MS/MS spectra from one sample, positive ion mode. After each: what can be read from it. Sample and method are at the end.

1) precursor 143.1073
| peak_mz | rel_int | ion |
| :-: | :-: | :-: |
| 83.083 | 0.09 |  |
| 85.064 | 0.25 | C5H9O+ loss of C3H6O |
| 97.065 | 0.09 | C6H9O+ loss of C2H6O |
| 97.101 | 0.22 | C7H13+ loss of CH2O2 |
| 98.103 | 0.10 |  |
| 107.087 | 0.57 | C8H11+ loss of 2 H2O |
| 114.085 | 0.10 |  |
| 124.162 | 0.08 |  |
| 125.098 | 0.51 | C8H13O+ loss of H2O |
| 126.098 | 0.10 |  |
| 143.108 | 1.00 | C8H15O2+ (precursor) |
Likely formula C8H14O2 ([M+H]+, ion C8H15O2+). (p = 0.77). Elutes at 1.3 min.

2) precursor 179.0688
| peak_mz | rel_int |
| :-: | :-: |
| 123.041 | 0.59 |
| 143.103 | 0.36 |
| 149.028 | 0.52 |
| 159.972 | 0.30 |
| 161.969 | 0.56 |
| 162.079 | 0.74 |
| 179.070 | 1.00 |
No confident match or formula. Elutes at 1.6 min.

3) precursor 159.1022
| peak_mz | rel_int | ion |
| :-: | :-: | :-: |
| 96.078 | 0.21 |  |
| 97.033 | 0.16 |  |
| 97.067 | 0.15 | C6H9O+ loss of C2H6O2 |
| 98.066 | 0.21 |  |
| 99.081 | 0.25 | C6H11O+ loss of C2H4O2 |
| 113.094 | 0.17 | C7H13O+ loss of CH2O2 |
| 123.086 | 0.28 |  |
| 127.075 | 0.11 | C7H11O2+ loss of CH4O |
| 130.126 | 0.19 |  |
| 131.134 | 0.19 |  |
| 141.091 | 1.00 | C8H13O2+ loss of H2O |
| 141.967 | 0.20 |  |
| 143.070 | 0.17 | C7H11O3+ loss of CH4 |
| 159.100 | 0.24 | C8H15O3+ (precursor) |
Likely formula C8H14O3 ([M+H]+, ion C8H15O3+). (p = 0.91). Elutes at 1.6 min.

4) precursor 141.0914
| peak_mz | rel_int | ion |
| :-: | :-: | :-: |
| 81.070 | 0.12 | C6H9+ loss of C2H4O2 |
| 95.087 | 0.12 | C7H11+ loss of CH2O2 |
| 97.066 | 0.82 | C6H9O+ loss of C2H4O |
| 98.068 | 0.14 |  |
| 98.082 | 0.14 |  |
| 107.087 | 0.13 |  |
| 113.095 | 0.22 | C7H13O+ loss of CO |
| 122.984 | 0.15 |  |
| 123.039 | 0.13 |  |
| 123.082 | 0.20 | C8H11O+ loss of H2O |
| 125.097 | 0.17 |  |
| 141.092 | 1.00 | C8H13O2+ (precursor) |
The ion is C8H13O2+. (p = 0.99). Elutes at 1.7 min.

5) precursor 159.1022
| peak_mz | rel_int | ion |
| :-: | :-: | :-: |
| 83.011 | 0.09 |  |
| 94.074 | 0.11 |  |
| 95.087 | 0.12 | C7H11+ loss of CH2O2 + H2O |
| 97.068 | 0.17 |  |
| 99.079 | 0.24 | C6H11O+ loss of C2H4O2 |
| 101.058 | 0.09 | C5H9O2+ loss of C3H6O |
| 113.069 | 0.11 |  |
| 113.096 | 0.16 | C7H13O+ loss of CH2O2 |
| 123.081 | 0.12 | C8H11O+ loss of 2 H2O |
| 141.091 | 1.00 | C8H13O2+ loss of H2O |
| 142.095 | 0.10 |  |
| 142.118 | 0.08 |  |
| 159.102 | 0.34 | C8H15O3+ (precursor) |
Likely formula C8H14O3 ([M+H]+, ion C8H15O3+). (p = 0.96). Elutes at 1.7 min.
Possible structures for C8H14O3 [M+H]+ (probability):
- 7-keto-n-caprylic acid, CC(=O)CCCCCC(=O)O, p=0.10
- other, p=0.90

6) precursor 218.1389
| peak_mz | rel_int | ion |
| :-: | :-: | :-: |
| 105.071 | 0.05 | C8H9+ |
| 137.093 | 0.07 |  |
| 144.082 | 0.12 |  |
| 147.080 | 0.05 | C10H11O+ loss of H9NO3 |
| 155.105 | 0.07 | C9H15O2+ loss of CH5NO2 |
| 165.093 | 0.33 | C10H13O2+ loss of 2 H2O + NH3 |
| 167.107 | 0.05 |  |
| 169.065 | 0.06 |  |
| 171.101 | 0.05 | C9H15O3+ loss of CH5NO |
| 183.072 | 0.05 |  |
| 183.103 | 1.00 | C10H15O3+ loss of H2O + NH3 |
| 183.156 | 0.05 |  |
| 185.064 | 0.06 |  |
| 185.119 | 0.15 |  |
| 201.112 | 0.35 | C10H17O4+ loss of NH3 |
| 202.115 | 0.05 |  |
| 203.115 | 0.06 |  |
| 218.139 | 0.10 | C10H20NO4+ (precursor) |
The ion is C10H20NO4+. (p = 1.00). Elutes at 2.0 min.

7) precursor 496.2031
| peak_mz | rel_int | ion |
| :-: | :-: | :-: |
| 115.040 | 0.13 | C5H7O3+ |
| 133.047 | 0.08 |  |
| 170.052 | 0.06 |  |
| 185.081 | 1.00 | C9H13O4+ |
| 194.059 | 0.08 |  |
| 209.083 | 0.17 |  |
| 221.078 | 0.06 |  |
| 227.093 | 0.18 | C11H15O5+ |
| 228.096 | 0.09 |  |
| 251.122 | 0.08 |  |
| 263.085 | 0.06 |  |
| 281.102 | 0.13 |  |
| 283.156 | 0.07 |  |
| 299.109 | 0.10 |  |
| 311.156 | 0.07 |  |
| 317.125 | 0.21 | C14H21O8+ |
| 347.135 | 0.09 | C15H23O9+ |
| 496.196 | 0.06 |  |
Formula C20H30O13, ion [M+NH4]+. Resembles Kelampayoside A (COc1cc(OC2OC(COC3OCC(O)(CO)C3O)C(O)C(O)C2O)cc(OC)c1OC) but not peak for peak; possibly an isomer. Alternative with the same formula: 2-[(3,4,5-trihydroxyoxan-2-yl)oxymethyl]-6-(3,4,5-trimethoxyphenoxy)oxane-3,4,5-triol (COc1cc(OC2OC(COC3OCC(O)C(O)C3O)C(O)C(O)C2O)cc(OC)c1OC). Elutes at 2.3 min.

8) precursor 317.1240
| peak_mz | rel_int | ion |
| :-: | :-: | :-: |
| 133.051 | 0.25 | C5H9O4+ |
| 149.061 | 0.29 | C9H9O2+ |
| 178.062 | 0.30 |  |
| 182.057 | 0.30 |  |
| 185.081 | 0.37 | C9H13O4+ |
| 194.056 | 0.50 |  |
| 195.062 | 0.26 |  |
| 197.081 | 0.98 | C10H13O4+ |
| 198.081 | 0.30 |  |
| 209.082 | 0.97 | C11H13O4+ |
| 227.091 | 1.00 | C11H15O5+ loss of C3H6O3 |
| 232.074 | 0.29 |  |
| 251.092 | 0.68 | C13H15O5+ loss of CH6O3 |
| 263.090 | 0.39 | C14H15O5+ loss of 3 H2O |
| 281.104 | 0.84 | C14H17O6+ loss of 2 H2O |
| 282.105 | 0.34 |  |
| 283.152 | 0.40 |  |
| 299.116 | 0.43 |  |
The ion is C14H21O8+. May be an in-source fragment. (p = 1.00). Elutes at 2.3 min.

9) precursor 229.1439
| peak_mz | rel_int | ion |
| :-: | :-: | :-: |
| 95.050 | 0.49 | C6H7O+ |
| 99.045 | 0.24 | C5H7O2+ |
| 109.066 | 0.24 | C7H9O+ |
| 111.083 | 0.13 |  |
| 135.046 | 0.18 |  |
| 149.123 | 0.12 |  |
| 149.165 | 0.12 |  |
| 150.100 | 0.13 |  |
| 151.114 | 0.20 | C10H15O+ loss of C2H6O3 |
| 153.089 | 0.17 |  |
| 153.126 | 0.12 | C10H17O+ loss of C2H4O3 |
| 154.096 | 0.19 |  |
| 169.121 | 0.55 | C10H17O2+ loss of C2H4O2 |
| 177.052 | 0.14 |  |
| 193.124 | 0.33 | C12H17O2+ loss of 2 H2O |
| 211.095 | 0.28 |  |
| 211.134 | 1.00 | C12H19O3+ loss of H2O |
| 212.137 | 0.29 |  |
Likely formula C12H20O4 ([M+H]+, ion C12H21O4+). (p = 0.91). Elutes at 2.3 min.

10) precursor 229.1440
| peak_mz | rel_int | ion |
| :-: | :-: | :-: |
| 95.050 | 0.54 | C6H7O+ |
| 99.045 | 0.70 | C5H7O2+ |
| 149.058 | 0.16 | C9H9O2+ loss of C3H12O2 |
| 151.080 | 0.16 |  |
| 151.113 | 0.47 | C10H15O+ loss of C2H6O3 |
| 153.091 | 0.40 | C9H13O2+ loss of C3H8O2 |
| 153.128 | 0.15 | C10H17O+ loss of C2H4O3 |
| 154.103 | 0.25 |  |
| 159.067 | 0.16 |  |
| 169.122 | 0.70 | C10H17O2+ loss of C2H4O2 |
| 171.100 | 0.16 | C9H15O3+ loss of C3H6O |
| 193.121 | 0.21 | C12H17O2+ loss of 2 H2O |
| 195.065 | 0.16 |  |
| 210.088 | 0.15 |  |
| 211.132 | 1.00 | C12H19O3+ loss of H2O |
| 211.177 | 0.16 |  |
| 212.090 | 0.18 |  |
| 212.133 | 0.25 |  |
The ion is C12H21O4+. (p = 1.00). Elutes at 2.4 min.

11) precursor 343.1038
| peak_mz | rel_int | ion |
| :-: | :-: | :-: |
| 97.030 | 0.06 | C5H5O2+ |
| 127.039 | 0.06 | C6H7O3+ |
| 141.089 | 0.05 |  |
| 143.108 | 0.04 |  |
| 153.090 | 0.03 |  |
| 163.076 | 0.08 | C10H11O2+ |
| 181.050 | 1.00 | C9H9O4+ |
| 181.113 | 0.04 |  |
| 182.052 | 0.13 |  |
| 183.052 | 0.04 |  |
| 199.061 | 0.20 | C9H11O5+ |
| 283.076 | 0.03 |  |
| 297.115 | 0.08 |  |
| 305.136 | 0.04 |  |
| 325.092 | 0.17 | C15H17O8+ loss of H2O |
| 326.096 | 0.04 |  |
| 341.189 | 0.06 |  |
| 343.105 | 0.17 | C15H19O9+ (precursor) |
The ion is C15H19O9+. (p = 1.00). Elutes at 2.9 min.

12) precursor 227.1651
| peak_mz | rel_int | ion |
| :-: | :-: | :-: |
| 99.044 | 0.09 | C5H7O2+ |
| 109.102 | 0.23 | C8H13+ |
| 121.102 | 0.07 | C9H13+ |
| 123.080 | 0.11 | C8H11O+ |
| 125.096 | 0.05 | C8H13O+ |
| 127.078 | 0.11 |  |
| 127.112 | 0.77 | C8H15O+ |
| 149.133 | 0.07 | C11H17+ loss of C2H6O3 |
| 151.112 | 0.13 | C10H15O+ loss of C3H8O2 |
| 167.142 | 0.12 | C11H19O+ loss of C2H4O2 |
| 169.123 | 0.15 | C10H17O2+ loss of C3H6O |
| 173.132 | 0.08 | C13H17+ loss of 3 H2O |
| 191.143 | 0.24 | C13H19O+ loss of 2 H2O |
| 192.147 | 0.05 |  |
| 209.154 | 1.00 | C13H21O2+ loss of H2O |
| 210.156 | 0.17 |  |
| 211.155 | 0.05 |  |
| 227.165 | 0.90 | C13H23O3+ (precursor) |
The ion is C13H23O3+. (p = 1.00). Elutes at 2.9 min.

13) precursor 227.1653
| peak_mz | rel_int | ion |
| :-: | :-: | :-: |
| 109.102 | 0.40 | C8H13+ |
| 123.080 | 0.11 | C8H11O+ |
| 127.075 | 0.07 | C7H11O2+ |
| 127.112 | 0.98 | C8H15O+ |
| 128.115 | 0.09 |  |
| 139.112 | 0.06 | C9H15O+ loss of C4H8O2 |
| 149.133 | 0.09 | C11H17+ loss of C2H6O3 |
| 151.112 | 0.17 | C10H15O+ loss of C3H8O2 |
| 153.092 | 0.05 | C9H13O2+ loss of C4H10O |
| 167.144 | 0.12 | C11H19O+ loss of C2H4O2 |
| 168.148 | 0.05 |  |
| 169.122 | 0.09 | C10H17O2+ loss of C3H6O |
| 173.132 | 0.08 | C13H17+ loss of 3 H2O |
| 191.143 | 0.22 | C13H19O+ loss of 2 H2O |
| 192.148 | 0.05 |  |
| 209.154 | 0.78 | C13H21O2+ loss of H2O |
| 210.157 | 0.14 |  |
| 227.165 | 1.00 | C13H23O3+ (precursor) |
The ion is C13H23O3+. (p = 1.00). Elutes at 3.0 min.

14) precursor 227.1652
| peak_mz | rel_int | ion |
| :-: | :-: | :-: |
| 95.088 | 0.03 |  |
| 99.044 | 0.09 | C5H7O2+ |
| 99.082 | 0.05 | C6H11O+ |
| 109.101 | 0.20 | C8H13+ |
| 123.081 | 0.07 | C8H11O+ |
| 125.096 | 0.10 | C8H13O+ |
| 127.113 | 0.46 | C8H15O+ |
| 128.117 | 0.04 |  |
| 149.133 | 0.08 | C11H17+ loss of C2H6O3 |
| 151.113 | 0.15 | C10H15O+ loss of C3H8O2 |
| 153.092 | 0.04 |  |
| 167.147 | 0.04 |  |
| 169.121 | 0.06 | C10H17O2+ loss of C3H6O |
| 173.133 | 0.07 | C13H17+ loss of 3 H2O |
| 191.143 | 0.21 | C13H19O+ loss of 2 H2O |
| 209.154 | 1.00 | C13H21O2+ loss of H2O |
| 210.157 | 0.15 |  |
| 227.165 | 0.89 | C13H23O3+ (precursor) |
The ion is C13H23O3+. (p = 1.00). Elutes at 3.0 min.

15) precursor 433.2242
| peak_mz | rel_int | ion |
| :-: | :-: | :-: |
| 107.049 | 0.39 | C7H7O+ |
| 131.049 | 0.26 | C9H7O+ |
| 147.081 | 0.08 | C10H11O+ |
| 171.084 | 0.09 |  |
| 173.060 | 0.08 | C11H9O2+ |
| 173.096 | 0.09 | C12H13O+ |
| 174.101 | 0.07 |  |
| 185.061 | 0.11 | C12H9O2+ |
| 187.112 | 0.17 | C13H15O+ |
| 189.129 | 0.10 | C13H17O+ |
| 197.095 | 0.07 | C14H13O+ |
| 203.071 | 0.12 | C12H11O3+ |
| 213.131 | 0.09 |  |
| 307.171 | 1.00 | C21H23O2+ |
| 308.174 | 0.19 |  |
| 349.181 | 0.22 | C23H25O3+ loss of CH8O4 |
| 361.180 | 0.21 | C24H25O3+ loss of H8O4 |
| 379.189 | 0.10 | C24H27O4+ loss of 3 H2O |
Likely formula C24H32O7 ([M+H]+, ion C24H33O7+). (p = 0.97). Elutes at 3.6 min.

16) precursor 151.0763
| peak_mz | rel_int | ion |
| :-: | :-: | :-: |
| 91.056 | 0.13 | C7H7+ loss of C2H4O2 |
| 105.074 | 0.16 |  |
| 107.086 | 1.00 | C8H11+ loss of CO2 |
| 107.139 | 0.04 |  |
| 123.130 | 0.12 |  |
| 133.068 | 0.16 |  |
| 151.075 | 0.77 | C9H11O2+ (precursor) |
Likely formula C9H10O2 ([M+H]+, ion C9H11O2+). Likely class: Benzene and substituted derivatives. (p = 0.99). Elutes at 3.9 min.
Possible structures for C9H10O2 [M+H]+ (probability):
- 3,4-Dimethylbenzoic acid, Cc1ccc(C(=O)O)cc1C, p=0.10
- 3,5-dimethylbenzoic acid, Cc1cc(C)cc(C(=O)O)c1, p=0.04
- other, p=0.86

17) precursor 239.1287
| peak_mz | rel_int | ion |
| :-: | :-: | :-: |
| 105.034 | 0.17 | C7H5O+ |
| 117.090 | 0.03 |  |
| 163.076 | 1.00 | C10H11O2+ loss of C3H8O2 |
| 164.079 | 0.10 |  |
| 239.128 | 0.04 | C13H19O4+ (precursor) |
Likely formula C13H18O4 ([M+H]+, ion C13H19O4+). (p = 1.00). Elutes at 4.0 min.
Possible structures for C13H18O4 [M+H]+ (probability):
- 1-(2-hydroxypropoxy)propan-2-yl benzoate, CC(O)COCC(C)OC(=O)c1ccccc1, p=0.30
- 3-(3-hydroxypropoxy)propyl benzoate, O=C(OCCCOCCCO)c1ccccc1, p=0.12
- 2-(2-hydroxypropoxy)propyl benzoate, CC(O)COC(C)COC(=O)c1ccccc1, p=0.06
- 1-(1-hydroxypropan-2-yloxy)propan-2-yl benzoate, CC(CO)OCC(C)OC(=O)c1ccccc1, p=0.06
- 2-(1-hydroxypropan-2-yloxy)propyl benzoate, CC(CO)OC(C)COC(=O)c1ccccc1, p=0.03
- other, p=0.43

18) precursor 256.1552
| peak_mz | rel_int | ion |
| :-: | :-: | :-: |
| 105.032 | 0.21 | C7H5O+ |
| 105.050 | 0.03 |  |
| 117.091 | 0.03 |  |
| 121.099 | 0.03 |  |
| 123.119 | 0.04 |  |
| 129.962 | 0.03 |  |
| 139.039 | 0.03 |  |
| 141.083 | 0.04 |  |
| 163.076 | 1.00 | C10H11O2+ loss of C3H11NO2 |
| 164.080 | 0.08 |  |
| 164.110 | 0.04 |  |
| 196.143 | 0.03 |  |
| 212.200 | 0.03 |  |
| 215.020 | 0.04 |  |
| 223.102 | 0.03 |  |
| 239.128 | 0.35 | C13H19O4+ loss of NH3 |
| 240.134 | 0.04 |  |
| 240.166 | 0.03 |  |
Likely formula C13H18O4 ([M+NH4]+, ion C13H22NO4+). Likely class: Benzene and substituted derivatives. (p = 0.94). Elutes at 4.0 min.

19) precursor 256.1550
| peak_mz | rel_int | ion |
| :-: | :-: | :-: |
| 95.052 | 0.02 |  |
| 95.087 | 0.03 |  |
| 99.076 | 0.03 |  |
| 105.033 | 0.19 | C7H5O+ |
| 117.092 | 0.23 | C6H13O2+ |
| 118.095 | 0.04 |  |
| 123.041 | 0.05 |  |
| 162.999 | 0.05 |  |
| 163.076 | 1.00 | C10H11O2+ loss of C3H11NO2 |
| 163.119 | 0.03 |  |
| 164.053 | 0.02 |  |
| 164.080 | 0.20 |  |
| 179.000 | 0.02 |  |
| 215.022 | 0.03 |  |
| 239.128 | 0.56 | C13H19O4+ loss of NH3 |
| 239.167 | 0.03 |  |
| 240.129 | 0.15 |  |
| 243.122 | 0.04 |  |
Likely formula C13H18O4 ([M+NH4]+, ion C13H22NO4+). (p = 0.97). Elutes at 4.1 min.

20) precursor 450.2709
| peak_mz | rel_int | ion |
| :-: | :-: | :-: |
| 81.036 | 0.06 |  |
| 125.094 | 0.07 |  |
| 171.103 | 0.17 | C9H15O3+ |
| 189.111 | 0.27 | C9H17O4+ |
| 227.085 | 0.08 | C18H11+ |
| 227.129 | 0.72 | C12H19O4+ |
| 228.131 | 0.06 |  |
| 245.139 | 0.63 | C12H21O5+ |
| 246.143 | 0.10 |  |
| 261.189 | 0.07 |  |
| 351.220 | 0.06 | C20H31O5+ loss of CH9NO4 |
| 397.221 | 0.17 | C21H33O7+ loss of 2 H2O + NH3 |
| 398.221 | 0.09 |  |
| 413.238 | 0.06 |  |
| 415.234 | 1.00 | C21H35O8+ loss of H2O + NH3 |
| 416.237 | 0.35 |  |
| 417.241 | 0.09 |  |
| 448.234 | 0.11 |  |
Ion formula probably C21H40NO9+. Elutes at 4.3 min.

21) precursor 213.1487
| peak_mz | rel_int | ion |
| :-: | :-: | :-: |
| 93.073 | 0.11 |  |
| 106.037 | 0.13 |  |
| 109.103 | 0.12 |  |
| 123.117 | 0.23 | C9H15+ loss of C3H6O3 |
| 135.120 | 0.12 |  |
| 139.074 | 0.14 | C8H11O2+ loss of C4H10O |
| 149.131 | 0.29 | C11H17+ loss of CH2O2 + H2O |
| 150.065 | 0.13 |  |
| 150.137 | 0.15 |  |
| 151.014 | 0.13 |  |
| 177.135 | 0.13 |  |
| 177.166 | 0.16 |  |
| 187.130 | 0.13 |  |
| 192.095 | 0.17 |  |
| 194.121 | 0.14 |  |
| 195.137 | 1.00 | C12H19O2+ loss of H2O |
| 202.106 | 0.15 |  |
| 213.150 | 0.20 | C12H21O3+ (precursor) |
Likely formula C12H20O3 ([M+H]+, ion C12H21O3+). (p = 0.90). Elutes at 4.9 min.

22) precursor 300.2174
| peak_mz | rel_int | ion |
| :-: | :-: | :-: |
| 83.087 | 0.05 | C6H11+ |
| 95.085 | 0.08 | C7H11+ |
| 109.089 | 0.06 |  |
| 149.133 | 0.05 | C11H17+ |
| 151.159 | 0.06 |  |
| 167.139 | 0.06 |  |
| 177.129 | 0.06 |  |
| 191.144 | 0.09 | C13H19O+ |
| 193.156 | 0.08 |  |
| 195.090 | 0.05 |  |
| 195.137 | 0.46 | C12H19O2+ |
| 196.139 | 0.13 |  |
| 211.163 | 0.05 |  |
| 219.134 | 0.06 |  |
| 281.194 | 0.05 |  |
| 283.192 | 1.00 | C16H27O4+ loss of NH3 |
| 284.196 | 0.22 |  |
| 285.192 | 0.08 |  |
Likely formula C16H26O4 ([M+NH4]+, ion C16H30NO4+). (p = 0.91). Elutes at 5.6 min.

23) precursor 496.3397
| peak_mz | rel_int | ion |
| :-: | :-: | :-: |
| 103.941 | 0.03 |  |
| 104.106 | 0.28 | C5H14NO+ |
| 105.112 | 0.05 |  |
| 151.082 | 0.03 |  |
| 184.073 | 0.82 | C5H15NO4P+ |
| 185.079 | 0.08 | C9H13O4+ |
| 195.164 | 0.03 |  |
| 243.286 | 0.03 |  |
| 258.106 | 0.06 |  |
| 313.272 | 0.06 | C19H37O3+ |
| 328.097 | 0.03 |  |
| 350.246 | 0.03 | C17H37NO4P+ |
| 367.718 | 0.03 |  |
| 424.303 | 0.03 |  |
| 478.321 | 0.07 |  |
| 479.328 | 0.09 |  |
| 493.272 | 0.03 |  |
| 496.338 | 1.00 | C24H51NO7P+ (precursor) |
LPC 16:0, C24H50NO7P, [M+H]+; lysophosphatidylcholine by its class-specific fragments. Elutes at 5.9 min.

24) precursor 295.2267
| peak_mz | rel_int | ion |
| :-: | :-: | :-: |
| 91.055 | 0.14 | C7H7+ |
| 93.071 | 0.20 | C7H9+ |
| 98.065 | 0.14 |  |
| 107.085 | 0.16 | C8H11+ |
| 136.119 | 0.22 |  |
| 159.114 | 0.14 |  |
| 171.114 | 0.14 |  |
| 173.157 | 0.15 |  |
| 179.047 | 0.14 |  |
| 179.145 | 0.81 | C12H19O+ |
| 179.197 | 0.20 |  |
| 180.146 | 0.15 |  |
| 227.120 | 0.14 |  |
| 259.210 | 0.16 |  |
| 277.216 | 1.00 | C18H29O2+ loss of H2O |
| 277.256 | 0.15 |  |
| 278.219 | 0.29 |  |
| 295.228 | 0.59 | C18H31O3+ (precursor) |
The ion is C18H31O3+. (p = 1.00). Elutes at 6.1 min.

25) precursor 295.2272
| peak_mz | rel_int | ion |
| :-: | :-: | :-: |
| 103.070 | 0.07 |  |
| 105.071 | 0.12 | C8H9+ |
| 107.086 | 0.10 | C8H11+ |
| 109.102 | 0.09 | C8H13+ |
| 121.066 | 0.07 | C8H9O+ |
| 123.120 | 0.08 |  |
| 125.100 | 0.08 |  |
| 147.118 | 0.09 | C11H15+ |
| 148.118 | 0.08 |  |
| 151.112 | 0.25 | C10H15O+ |
| 169.091 | 0.09 |  |
| 193.126 | 0.07 |  |
| 195.138 | 0.07 | C12H19O2+ |
| 221.159 | 0.08 |  |
| 231.209 | 0.08 | C17H27+ loss of CH2O2 + H2O |
| 277.216 | 1.00 | C18H29O2+ loss of H2O |
| 278.218 | 0.31 |  |
| 295.228 | 0.30 | C18H31O3+ (precursor) |
The ion is C18H31O3+. (p = 1.00). Elutes at 6.1 min.

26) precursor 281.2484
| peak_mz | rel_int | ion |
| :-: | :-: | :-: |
| 83.087 | 0.37 | C6H11+ |
| 97.103 | 0.75 | C7H13+ |
| 99.114 | 0.26 |  |
| 111.116 | 0.30 | C8H15+ |
| 119.087 | 0.31 | C9H11+ |
| 123.079 | 0.27 | C8H11O+ |
| 125.140 | 0.58 |  |
| 133.102 | 0.30 | C10H13+ |
| 167.142 | 0.72 | C11H19O+ |
| 169.156 | 0.29 |  |
| 171.138 | 0.37 | C10H19O2+ |
| 179.146 | 0.28 |  |
| 189.163 | 0.38 |  |
| 219.208 | 0.28 |  |
| 245.228 | 0.68 | C18H29+ loss of 2 H2O |
| 246.228 | 0.38 |  |
| 263.236 | 1.00 | C18H31O+ loss of H2O |
| 264.240 | 0.58 |  |
The ion is C18H33O2+. (p = 0.93). Elutes at 6.1 min.

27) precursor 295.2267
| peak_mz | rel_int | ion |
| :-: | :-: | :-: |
| 91.056 | 0.11 |  |
| 93.070 | 0.09 | C7H9+ |
| 95.046 | 0.09 |  |
| 106.076 | 0.11 |  |
| 107.089 | 0.10 |  |
| 109.064 | 0.11 | C7H9O+ |
| 149.118 | 0.12 | C7H17O3+ |
| 151.108 | 0.14 |  |
| 159.120 | 0.10 |  |
| 167.103 | 0.09 |  |
| 181.124 | 0.10 | C11H17O2+ |
| 233.199 | 0.09 |  |
| 250.165 | 0.09 |  |
| 259.206 | 0.11 | C18H27O+ loss of 2 H2O |
| 273.141 | 0.10 |  |
| 276.149 | 0.08 |  |
| 277.214 | 1.00 | C18H29O2+ loss of H2O |
| 295.226 | 0.20 | C18H31O3+ (precursor) |
The ion is C18H31O3+. (p = 0.98). Elutes at 6.2 min.

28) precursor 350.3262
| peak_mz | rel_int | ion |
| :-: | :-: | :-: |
| 89.060 | 0.26 |  |
| 90.065 | 0.09 |  |
| 121.101 | 0.08 | C9H13+ |
| 127.074 | 0.08 | C7H11O2+ |
| 127.149 | 0.10 | C9H19+ |
| 133.088 | 0.17 |  |
| 151.097 | 0.68 | C6H15O4+ |
| 153.099 | 0.09 |  |
| 156.092 | 0.09 |  |
| 159.100 | 0.08 |  |
| 193.123 | 0.09 |  |
| 207.171 | 0.10 |  |
| 213.089 | 0.11 |  |
| 217.149 | 0.11 |  |
| 304.225 | 0.09 |  |
| 333.300 | 1.00 | C19H41O4+ loss of NH3 |
| 334.303 | 0.18 |  |
| 335.297 | 0.14 |  |
Likely formula C19H40O4 ([M+NH4]+, ion C19H44NO4+). (p = 0.91). Elutes at 6.9 min.
Possible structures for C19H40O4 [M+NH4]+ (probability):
- 2-[2-(2-tridecoxyethoxy)ethoxy]ethanol, CCCCCCCCCCCCCOCCOCCOCCO, p=0.50
- 2-[2-[2-(11-methyldodecoxy)ethoxy]ethoxy]ethanol, CC(C)CCCCCCCCCCOCCOCCOCCO, p=0.08
- other, p=0.42

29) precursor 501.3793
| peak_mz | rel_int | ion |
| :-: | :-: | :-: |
| 109.104 | 0.16 |  |
| 123.081 | 0.12 | C8H11O+ |
| 125.096 | 0.18 | C8H13O+ |
| 162.143 | 0.13 |  |
| 171.100 | 0.12 | C9H15O3+ |
| 189.106 | 0.12 |  |
| 227.129 | 0.61 | C12H19O4+ |
| 228.128 | 0.16 |  |
| 245.138 | 1.00 | C12H21O5+ |
| 246.142 | 0.21 |  |
| 263.240 | 0.13 | C18H31O+ |
| 313.274 | 0.89 | C19H37O3+ |
| 314.273 | 0.25 |  |
| 359.200 | 0.15 |  |
| 483.369 | 0.42 | C28H51O6+ loss of H2O |
| 484.324 | 0.11 |  |
| 484.373 | 0.30 |  |
| 485.350 | 0.18 | C27H49O7+ loss of CH4 |
The ion is C28H53O7+. This ion alone may not settle the call. (p = 0.91). Elutes at 7.7 min.

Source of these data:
Acquired on: maXis
Run type: blank
Method: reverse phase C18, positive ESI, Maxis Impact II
Data set: Lululemon clothes study
